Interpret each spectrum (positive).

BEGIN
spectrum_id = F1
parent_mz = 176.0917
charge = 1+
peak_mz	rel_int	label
176.0916	1000	C7H14NO4+ (precursor)
130.0851	622	C6H12NO2+
85.0295	268	C4H5O2+
158.0800	68	C7H12NO3+
131.0853	45
112.0740	40
131.0371	33
84.0457	26	C4H6NO+
86.0290	21
159.0797	15
END
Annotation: Likely formula C7H13NO4 ([M+H]+, ion C7H14NO4+). Retention 3.7 min.
Possible structures for C7H13NO4 [M+H]+ (probability): 2-(dimethylamino)pentanedioic acid, CN(C)C(CCC(=O)O)C(=O)O: 19%; 2-(ethylamino)pentanedioic acid, CCNC(CCC(=O)O)C(=O)O: 3%; not listed: 78%

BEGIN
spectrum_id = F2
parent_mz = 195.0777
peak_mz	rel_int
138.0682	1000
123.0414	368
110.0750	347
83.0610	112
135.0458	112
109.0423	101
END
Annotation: No confident match or formula. Retention 3.7 min.

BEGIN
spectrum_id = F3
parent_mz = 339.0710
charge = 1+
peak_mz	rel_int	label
139.0378	1000	C7H7O3+
339.0719	543	C15H15O9+ (precursor)
321.0591	416	C15H13O8+
303.0512	272	C15H11O7+
229.0499	152	C13H9O4+
275.0578	129	C14H11O6+
257.0484	129
149.0197	79
188.0451	76
241.0462	64
231.0654	60	C13H11O4+
247.0590	60	C13H11O5+
161.0570	57
163.0410	56
140.0414	54
151.0397	53	C8H7O3+
195.0247	47
213.0509	46
123.0437	46	C7H7O2+
203.0639	44
201.0559	43	C12H9O3+
189.0531	37
322.0594	37
258.0443	36
276.0528	35
304.0528	35
127.0406	34
187.0405	34
285.0376	33
157.0671	31
173.0548	31
137.0249	30
259.0619	30
135.0398	29
165.0182	29
219.0575	28
END
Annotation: Likely formula C15H14O9 ([M+H]+, ion C15H15O9+). Retention 4.5 min.

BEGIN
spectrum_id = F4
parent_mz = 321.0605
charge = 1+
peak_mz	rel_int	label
321.0608	1000	C15H13O8+ (precursor)
139.0383	584	C7H7O3+
137.0217	195
183.0280	128	C8H7O5+
125.0224	101	C6H5O3+
275.0547	80	C14H11O6+
154.0247	61
303.0498	55	C15H11O7+
140.0421	49
109.0283	48	C6H5O2+
149.0220	46	C8H5O3+
123.0427	38	C7H7O2+
201.0544	38	C12H9O3+
229.0479	36	C13H9O4+
111.0413	35
138.0291	28
163.0390	27	C9H7O3+
121.0276	25	C7H5O2+
150.0306	24
151.0383	23
247.0620	22
173.0535	22
257.0464	21
108.0193	20
141.0199	18
167.0298	16
233.0471	15
168.0405	15
81.0358	14
93.0341	14
184.0342	13
219.0652	13
145.0623	13
165.0155	12
126.0275	12
112.0461	11
END
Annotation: The ion is C15H13O8+. Retention 4.9 min.

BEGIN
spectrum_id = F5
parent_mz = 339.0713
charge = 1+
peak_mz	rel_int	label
139.0384	1000	C7H7O3+
321.0594	609	C15H13O8+
165.0187	196	C8H5O4+
303.0510	180	C15H11O7+
322.0591	173
201.0538	125	C12H9O3+
339.0685	95	C15H15O9+ (precursor)
163.0327	84
229.0549	84
247.0685	79
149.0217	63
257.0441	61	C14H9O5+
140.0435	53
183.0280	53	C8H7O5+
231.0625	53
275.0560	51	C14H11O6+
202.0593	45
230.0572	40
219.0599	37
304.0642	33
323.0728	33
189.0546	31
111.0131	30
END
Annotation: Likely formula C15H14O9 ([M+H]+, ion C15H15O9+). Retention 5.5 min.

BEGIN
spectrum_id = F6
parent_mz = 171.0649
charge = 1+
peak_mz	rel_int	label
125.0609	1000	C7H9O2+
153.0539	807	C8H9O3+
171.0635	765	C8H11O4+ (precursor)
82.0432	149
126.0646	113
111.0430	58	C6H7O2+
110.0350	55
154.0593	50
122.0280	48
END
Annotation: Likely formula C8H10O4 ([M+H]+, ion C8H11O4+). Retention 10.2 min.
Possible structures for C8H10O4 [M+H]+ (probability): Penicillic acid, C=C(C)C(=O)C(=CC(=O)O)OC: 13%; not listed: 87%

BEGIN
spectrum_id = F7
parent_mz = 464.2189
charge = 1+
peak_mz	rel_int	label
464.2189	1000	C26H30N3O5+ (precursor)
446.2074	631	C26H28N3O4+
240.1373	229	C16H18NO+
162.0550	215	C9H8NO2+
447.2106	177
373.1933	162	C24H25N2O2+
180.0639	150	C9H10NO3+
362.2276	113
151.0848	110
401.1866	88	C25H25N2O3+
390.2240	74
374.1995	51
418.2122	50	C25H28N3O3+
197.0571	48	C8H9N2O4+
266.1184	44	C17H16NO2+
371.1413	42	C23H19N2O3+
404.1998	39	C24H26N3O3+
432.1904	38	C25H26N3O4+
163.0583	37
225.1157	36
363.2148	32
448.2139	32
359.1648	30	C24H23O3+
293.1422	29
241.1410	29
292.1326	29
179.0453	28	C8H7N2O3+
343.1538	28	C20H23O5+
405.1907	27
226.0952	25
378.1450	24
414.1889	24
402.1949	23
181.0742	22
134.0593	22
391.2326	21
END
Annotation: Likely formula C26H29N3O5 ([M+H]+, ion C26H30N3O5+). Retention 15.7 min.

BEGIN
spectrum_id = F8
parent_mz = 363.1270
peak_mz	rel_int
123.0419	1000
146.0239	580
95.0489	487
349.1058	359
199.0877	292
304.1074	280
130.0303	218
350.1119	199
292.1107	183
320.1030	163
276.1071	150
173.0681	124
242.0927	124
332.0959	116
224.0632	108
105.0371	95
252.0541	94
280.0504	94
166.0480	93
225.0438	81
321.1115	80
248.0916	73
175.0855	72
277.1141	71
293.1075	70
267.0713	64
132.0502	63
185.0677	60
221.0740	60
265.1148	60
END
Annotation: Not annotated. Retention 15.7 min.

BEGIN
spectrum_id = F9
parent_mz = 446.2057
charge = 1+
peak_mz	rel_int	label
446.2073	1000	C26H28N3O4+ (precursor)
414.1798	168	C25H24N3O3+
359.1730	93	C23H23N2O2+
415.1834	37
343.1410	26	C22H19N2O2+
360.1754	25
369.1553	24
429.2036	22
303.1129	19	C19H15N2O2+
399.1590	16
371.1753	15	C24H23N2O2+
401.1974	15
345.1584	14	C22H21N2O2+
344.1481	14
386.1833	13	C24H24N3O2+
84.0792	11	C5H10N+
358.1671	10
374.1869	9	C23H24N3O2+
331.1471	9	C21H19N2O2+
430.2028	8
356.1563	8
291.1477	8	C19H19N2O+
328.1234	8
400.1698	8	C24H22N3O3+
315.1296	8
346.1682	7
292.1232	7
136.0730	7
276.1279	7
370.1587	6
416.1826	6
373.1651	6
384.1879	6
304.1143	6
418.2060	6
342.1404	6
END
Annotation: Likely formula C26H27N3O4 ([M+H]+, ion C26H28N3O4+). Retention 15.8 min.
Possible structures for C26H27N3O4 [M+H]+ (probability): CC1(C)C=Cc2c(ccc3c2[N+]([O-])=C2C3=CC34NC(=O)C5(CCCN5C3=O)CC4C2(C)C)O1: 19%; CC1(C)C=Cc2cc3c(cc2O1)[N+]([O-])=C1C3=CC23NC(=O)C4(CCCN4C2=O)CC3C1(C)C: 14%; not listed: 67%

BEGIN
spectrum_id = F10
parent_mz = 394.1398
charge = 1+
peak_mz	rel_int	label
394.1413	1000	C21H20N3O5+ (precursor)
123.0432	215	C7H7O2+
379.1163	76
176.0350	76	C9H6NO3+
95.0486	63	C6H7O+
160.0396	55	C9H6NO2+
135.0452	41	C8H7O2+
334.1164	33	C19H16N3O3+
229.0936	29
306.1147	23
272.1027	23	C14H14N3O3+
282.0620	22
380.1191	21
161.0479	21
217.0989	19	C12H13N2O2+
147.0906	18	C9H11N2+
186.0737	18
124.0439	17
310.0654	16
322.1123	16
254.0639	16
350.1161	15	C19H16N3O4+
291.1004	15
351.1204	14
366.1411	14
166.0510	14	C8H8NO3+
362.1143	14	C20H16N3O4+
177.0385	14
226.0702	13
319.0949	12	C20H15O4+
136.0448	12
295.1303	11	C19H19O3+
283.0637	11
139.0477	10
294.1167	10
227.0648	10
END
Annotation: [M+H]+ of C21H19N3O5. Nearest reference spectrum Asperloxine A, COC1=Cc2c(nc3n(c2=O)-c2ccc(OC)cc2C(=O)N2CCCC32)OC=C1; the fit is partial, so an isomer is as likely. Retention 15.9 min.

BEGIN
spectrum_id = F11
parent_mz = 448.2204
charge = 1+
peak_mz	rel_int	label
430.2129	1000	C26H28N3O3+
448.2201	541	C26H30N3O4+ (precursor)
431.2143	331
446.2037	175
165.0602	112
385.1890	104	C25H25N2O2+
432.2205	80
416.1945	65	C25H26N3O3+
402.2172	57	C25H28N3O2+
415.1856	45
359.1845	43
361.1428	42	C23H21O4+
387.2038	34
414.1842	34
370.1794	33
386.1896	33
362.1546	33
176.1075	32
148.0765	29
137.0643	28
357.1710	27
319.1441	25
417.1933	25
355.1429	24
238.1017	23
403.2066	22
372.1698	20
384.1753	19
END
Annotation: Likely formula C26H29N3O4 ([M+H]+, ion C26H30N3O4+). Retention 16.1 min.

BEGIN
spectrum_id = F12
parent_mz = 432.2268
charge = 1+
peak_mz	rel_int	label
432.2242	1000	C26H30N3O3+ (precursor)
165.0655	236	C8H9N2O2+
348.1316	133	C20H18N3O3+
416.1944	119	C25H26N3O3+
212.1060	68	C14H14NO+
191.1142	61
166.0672	60
164.1102	50
363.1548	46
349.1332	36
188.1022	34	C7H14N3O3+
387.1918	28
417.2041	28
END
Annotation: Tentative composition C26H30N3O3+. Retention 16.1 min.

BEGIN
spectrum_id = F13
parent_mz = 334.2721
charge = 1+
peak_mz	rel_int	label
334.2711	1000	C21H36NO2+ (precursor)
226.2183	139	C14H28NO+
186.1839	96	C11H24NO+
105.0729	56
91.0540	54	C7H7+
112.0756	41	C6H10NO+
162.0936	31
100.0775	29	C5H10NO+
227.2180	23
END
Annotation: The ion is C21H36NO2+. Retention 16.9 min.

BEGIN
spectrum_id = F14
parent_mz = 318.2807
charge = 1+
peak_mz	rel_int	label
318.2820	1000	C21H36NO+ (precursor)
300.2700	220	C21H34N+
301.2726	50
170.1900	48	C11H24N+
91.0543	42	C7H7+ benzyl/tropylium
96.0808	31	C6H10N+
134.0956	30	C9H12N+
148.1108	21	C10H14N+
146.0965	15	C10H12N+
132.0810	14	C9H10N+
117.0692	14	C9H9+
226.2159	13	C14H28NO+
105.0689	13	C8H9+
160.1121	12	C11H14N+
133.0795	12
129.0693	11	C10H9+
174.1269	8	C12H16N+
82.0658	7	C5H8N+
171.1918	6
131.0785	5
END
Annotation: [M+H]+ of Preussin (C21H35NO); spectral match. CCCCCCCCCC1CC(O)C(Cc2ccccc2)N1C. Retention 17.1 min.

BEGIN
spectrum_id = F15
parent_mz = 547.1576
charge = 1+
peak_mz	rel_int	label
547.1588	1000	C30H27O10+ (precursor)
274.0795	209
256.0687	204
529.1469	170	C30H25O9+
228.0808	89
227.0758	83	C7H15O8+
501.1444	69
530.1616	65
255.0598	52
511.1298	48
195.0799	45	C14H11O+
END
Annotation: The ion is C30H27O10+. Retention 17.3 min.

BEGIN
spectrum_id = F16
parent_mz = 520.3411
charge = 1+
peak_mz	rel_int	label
184.0710	1000
520.3402	981	C26H51NO7P+ (precursor)
104.1061	282	C5H14NO+
124.9986	154	C2H6O4P+
86.0977	75	C5H12N+
502.3259	65	C26H49NO6P+
185.0734	35
258.1158	31
END
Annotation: C26H50NO7P, seen as [M+H]+: LPC 18:2. Retention 17.6 min.

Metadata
Organisms in the study include: Eurotium cristatum, Cladosporium tenuissimum, Penicillium sp., Penicillium oxalicum
Treatment: EGCG bioconversion by fungus
Medium: tea-based medium
Dataset: 15 fungal isolates bioconversion EGCG
Tags: flavan-3-ol B-ring fission analogues, Fuzhuan brick tea, dark teas, solid-state fermentation system, fungi, inclusion complexation
